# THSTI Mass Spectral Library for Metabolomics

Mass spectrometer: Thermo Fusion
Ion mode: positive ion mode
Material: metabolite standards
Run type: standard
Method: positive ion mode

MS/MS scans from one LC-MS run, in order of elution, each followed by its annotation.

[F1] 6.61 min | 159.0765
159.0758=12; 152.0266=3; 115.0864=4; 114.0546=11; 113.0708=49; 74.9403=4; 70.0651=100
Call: Ion formula C6H11N2O3+; adduct and structure open. Class: Carboxylic acids and derivatives. Confidence 1.00.
Peak assignments: 159.0758: precursor | 115.0864: C5H11N2O+ | 114.0546: C5H8NO2+ | 113.0708: C5H9N2O+ | 70.0651: C4H8N+

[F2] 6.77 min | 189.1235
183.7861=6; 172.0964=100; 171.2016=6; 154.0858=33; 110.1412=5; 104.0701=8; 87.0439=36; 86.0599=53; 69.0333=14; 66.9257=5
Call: Likely formula C8H16N2O3 ([M+H]+, ion C8H17N2O3+). Class: Carboxylic acids and derivatives. Confidence 0.73.
Peak assignments: 172.0964: C8H14NO3+ | 154.0858: C8H12NO2+ | 104.0701: C4H10NO2+ | 87.0439: C4H7O2+ | 86.0599: C4H8NO+ | 69.0333: C4H5O+
Structure candidates for C8H16N2O3 [M+H]+, most likely first: 4-(4-aminobutanoylamino)butanoic acid, NCCCC(=O)NCCCC(=O)O 45% | CC(CC(N)=O)NC(C)(C)C(=O)O 7% | other 48%

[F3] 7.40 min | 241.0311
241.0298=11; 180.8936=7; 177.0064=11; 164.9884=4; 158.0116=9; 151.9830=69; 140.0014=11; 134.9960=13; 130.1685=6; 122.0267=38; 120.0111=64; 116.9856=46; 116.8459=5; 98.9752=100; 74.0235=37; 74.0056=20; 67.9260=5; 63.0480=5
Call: Best structure, with high confidence: Cystine, NC(CSSCC(N)C(=O)O)C(=O)O (C6H12N2O4S2, [M+H]+). Class: Carboxylic acids and derivatives. Confidence 0.95.
Peak assignments: 241.0298: precursor | 151.9830: C3H6NO2S2+ | 140.0014: C2H6NO4S+ | 122.0267: C3H8NO2S+ | 120.0111: C3H6NO2S+ | 98.9752: H3O4S+ | 74.0235: C2H4NO2+ | 74.0056: C2H4NS+
Structure candidates for C6H12N2O4S2 [M+H]+, most likely first: Cystine, NC(CSSCC(N)C(=O)O)C(=O)O 95% | other 5%

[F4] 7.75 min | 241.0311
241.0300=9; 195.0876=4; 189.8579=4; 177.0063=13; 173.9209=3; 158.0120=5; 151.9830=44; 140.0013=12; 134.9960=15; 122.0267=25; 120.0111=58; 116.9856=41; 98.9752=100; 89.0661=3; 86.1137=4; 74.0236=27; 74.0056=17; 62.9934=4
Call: Best structure, with high confidence: Cystine, NC(CSSCC(N)C(=O)O)C(=O)O (C6H12N2O4S2, [M+H]+). Class: Carboxylic acids and derivatives. Confidence 0.95.
Peak assignments: 241.0300: precursor | 151.9830: C3H6NO2S2+ | 140.0013: C2H6NO4S+ | 122.0267: C3H8NO2S+ | 120.0111: C3H6NO2S+ | 98.9752: H3O4S+ | 74.0236: C2H4NO2+ | 74.0056: C2H4NS+
Structure candidates for C6H12N2O4S2 [M+H]+, most likely first: Cystine, NC(CSSCC(N)C(=O)O)C(=O)O 95% | other 5%

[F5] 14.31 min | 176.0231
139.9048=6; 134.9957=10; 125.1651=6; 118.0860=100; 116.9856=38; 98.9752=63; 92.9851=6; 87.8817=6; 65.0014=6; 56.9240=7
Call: No annotation.

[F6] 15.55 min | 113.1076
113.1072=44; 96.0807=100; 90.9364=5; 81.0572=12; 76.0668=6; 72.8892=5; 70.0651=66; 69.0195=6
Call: Ion formula C6H13N2+; adduct and structure open. Confidence 1.00.
Peak assignments: 113.1072: precursor | 96.0807: C6H10N+ | 70.0651: C4H8N+
